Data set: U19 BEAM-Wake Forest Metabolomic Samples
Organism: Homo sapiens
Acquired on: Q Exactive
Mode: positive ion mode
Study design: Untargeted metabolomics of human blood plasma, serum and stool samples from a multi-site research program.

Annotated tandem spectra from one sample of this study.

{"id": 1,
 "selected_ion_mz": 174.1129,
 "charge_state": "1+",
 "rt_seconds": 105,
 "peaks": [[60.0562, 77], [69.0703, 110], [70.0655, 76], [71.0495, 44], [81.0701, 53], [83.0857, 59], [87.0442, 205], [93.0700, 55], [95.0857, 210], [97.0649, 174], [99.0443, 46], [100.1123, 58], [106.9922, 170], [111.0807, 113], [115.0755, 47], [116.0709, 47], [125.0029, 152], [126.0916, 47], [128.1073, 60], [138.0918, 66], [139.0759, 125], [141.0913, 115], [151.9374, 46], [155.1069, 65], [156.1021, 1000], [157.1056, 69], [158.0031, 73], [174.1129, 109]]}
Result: Composition C8H16NO3+; not identified further. Estimated probability 0.94.
Peak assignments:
- 174.1129: C8H16NO3+ precursor
- 156.1021: C8H14NO2+ (H2O lost)
- 139.0759: C8H11O2+ (H2O + NH3 lost)
- 138.0918: C8H12NO+ (2 H2O lost)
- 128.1073: C7H14NO+ (CH2O2 lost)
- 126.0916: C7H12NO+ (CH4O2 lost)
- 116.0709: C5H10NO2+ (C3H6O lost)
- 115.0755: C6H11O2+ (C2H5NO lost)
- 111.0807: C7H11O+ (CH5NO2 lost)
- 100.1123: C6H14N+ (C2H2O3 lost)
- 99.0443: C5H7O2+ (C3H9NO lost)
- 97.0649: C6H9O+ (C2H7NO2 lost)
- 95.0857: C7H11+ (CH5NO3 lost)
- 93.0700: C7H9+ (CH7NO3 lost)
- 87.0442: C4H7O2+ (C4H9NO lost)
- 83.0857: C6H11+ (C2H5NO3 lost)
- 81.0701: C6H9+ (C2H7NO3 lost)
- 71.0495: C4H7O+ (C4H9NO2 lost)
- 70.0655: C4H8N+ (C4H8O3 lost)
- 69.0703: C5H9+ (C3H7NO3 lost)

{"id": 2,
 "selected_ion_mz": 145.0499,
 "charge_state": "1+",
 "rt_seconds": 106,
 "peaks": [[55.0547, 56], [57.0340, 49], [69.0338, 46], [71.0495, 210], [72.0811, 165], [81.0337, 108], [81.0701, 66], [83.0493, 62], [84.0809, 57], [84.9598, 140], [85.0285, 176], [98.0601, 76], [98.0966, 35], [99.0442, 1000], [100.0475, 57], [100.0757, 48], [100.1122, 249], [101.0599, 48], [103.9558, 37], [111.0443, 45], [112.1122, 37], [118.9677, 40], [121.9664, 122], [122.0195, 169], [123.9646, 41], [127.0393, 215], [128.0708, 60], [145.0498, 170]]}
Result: Composition C6H9O4+; not identified further. Estimated probability 1.00.
Peak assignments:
- 145.0498: C6H9O4+ precursor
- 127.0393: C6H7O3+ (H2O lost)
- 101.0599: C5H9O2+ (CO2 lost)
- 99.0442: C5H7O2+ (CH2O2 lost)
- 85.0285: C4H5O2+ (C2H4O2 lost)
- 83.0493: C5H7O+ (CH2O3 lost)
- 81.0337: C5H5O+ (CH2O2 + H2O lost)
- 71.0495: C4H7O+ (C2H2O3 lost)
- 69.0338: C4H5O+ (C2H4O3 lost)
- 57.0340: C3H5O+ (C3H4O3 lost)
- 55.0547: C4H7+ (C2H2O4 lost)

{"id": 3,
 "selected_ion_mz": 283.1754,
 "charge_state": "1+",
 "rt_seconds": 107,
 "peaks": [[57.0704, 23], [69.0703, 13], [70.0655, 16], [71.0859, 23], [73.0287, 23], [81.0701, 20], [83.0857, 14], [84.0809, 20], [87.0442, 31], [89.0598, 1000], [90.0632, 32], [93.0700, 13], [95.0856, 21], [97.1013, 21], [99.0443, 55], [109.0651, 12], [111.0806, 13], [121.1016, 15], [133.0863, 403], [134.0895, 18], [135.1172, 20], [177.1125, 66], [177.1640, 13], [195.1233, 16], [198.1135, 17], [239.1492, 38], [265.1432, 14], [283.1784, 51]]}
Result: [M+H]+, C12H26O7, OCCOCCOCCOCCOCCOCCO, Hexaethylene glycol [level 2].
Peak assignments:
- 283.1784: C12H27O7+ precursor
- 239.1492: C10H23O6+ (C2H4O lost)
- 195.1233: C8H19O5+ (C4H8O2 lost)
- 177.1125: C8H17O4+ (C4H10O3 lost)
- 133.0863: C6H13O3+ (C6H14O4 lost)
- 89.0598: C4H9O2+ (C8H18O5 lost)
- 87.0442: C4H7O2+ (C8H20O5 lost)

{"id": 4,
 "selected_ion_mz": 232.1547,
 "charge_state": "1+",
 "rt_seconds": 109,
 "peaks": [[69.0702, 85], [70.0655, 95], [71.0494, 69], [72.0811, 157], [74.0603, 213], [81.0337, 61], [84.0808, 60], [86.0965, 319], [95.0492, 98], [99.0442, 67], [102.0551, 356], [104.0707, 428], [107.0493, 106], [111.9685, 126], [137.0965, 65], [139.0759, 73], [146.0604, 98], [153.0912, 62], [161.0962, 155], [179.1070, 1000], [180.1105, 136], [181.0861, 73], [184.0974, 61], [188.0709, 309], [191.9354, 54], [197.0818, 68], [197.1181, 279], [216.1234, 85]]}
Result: Composition C11H22NO4+; not identified further. Estimated probability 1.00.
Peak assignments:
- 216.1234: C10H18NO4+ (CH4 lost)
- 197.1181: C11H17O3+ (H2O + NH3 lost)
- 184.0974: C9H14NO3+ (C2H8O lost)
- 179.1070: C11H15O2+ (2 H2O + NH3 lost)
- 161.0962: C11H13O+ (H9NO3 lost)
- 153.0912: C9H13O2+ (C2H9NO2 lost)
- 139.0759: C8H11O2+ (C3H11NO2 lost)
- 137.0965: C9H13O+ (C2H9NO3 lost)
- 107.0493: C7H7O+ (C4H15NO3 lost)
- 99.0442: C5H7O2+ (C6H15NO2 lost)
- 95.0492: C6H7O+ (C5H15NO3 lost)
- 81.0337: C5H5O+ (C6H17NO3 lost)
- 71.0494: C4H7O+ (C7H15NO3 lost)
- 69.0702: C5H9+ (C6H13NO4 lost)

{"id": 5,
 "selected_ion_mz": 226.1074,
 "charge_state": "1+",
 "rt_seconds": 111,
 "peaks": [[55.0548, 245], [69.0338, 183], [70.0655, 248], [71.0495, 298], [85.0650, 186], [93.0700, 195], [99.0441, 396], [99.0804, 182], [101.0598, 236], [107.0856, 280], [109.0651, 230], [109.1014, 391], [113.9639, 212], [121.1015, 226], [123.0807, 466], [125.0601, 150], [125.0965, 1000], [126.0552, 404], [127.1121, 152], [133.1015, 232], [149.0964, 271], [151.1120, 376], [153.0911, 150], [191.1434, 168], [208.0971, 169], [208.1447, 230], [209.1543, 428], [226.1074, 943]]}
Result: Composition C11H16NO4+; not identified further. Estimated probability 0.99.
Peak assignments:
- 226.1074: C11H16NO4+ precursor
- 208.0971: C11H14NO3+ (H2O lost)
- 153.0911: C9H13O2+ (C2H3NO2 lost)
- 151.1120: C10H15O+ (CHNO3 lost)
- 149.0964: C10H13O+ (CH3NO3 lost)
- 133.1015: C10H13+ (CH3NO4 lost)
- 127.1121: C8H15O+ (C3HNO3 lost)
- 126.0552: C6H8NO2+ (C5H8O2 lost)
- 125.0965: C8H13O+ (C3H3NO3 lost)
- 125.0601: C7H9O2+ (C4H7NO2 lost)
- 123.0807: C8H11O+ (C3H5NO3 lost)
- 121.1015: C9H13+ (C2H3NO4 lost)
- 109.1014: C8H13+ (C3H3NO4 lost)
- 109.0651: C7H9O+ (C4H7NO3 lost)
- 107.0856: C8H11+ (C3H5NO4 lost)
- 101.0598: C5H9O2+ (C6H7NO2 lost)
- 99.0804: C6H11O+ (C5H5NO3 lost)
- 99.0441: C5H7O2+ (C6H9NO2 lost)
- 93.0700: C7H9+ (C4H7NO4 lost)
- 85.0650: C5H9O+ (C6H7NO3 lost)
- 71.0495: C4H7O+ (C7H9NO3 lost)
- 70.0655: C4H8N+ (C7H8O4 lost)
- 69.0338: C4H5O+ (C7H11NO3 lost)
- 55.0548: C4H7+ (C7H9NO4 lost)
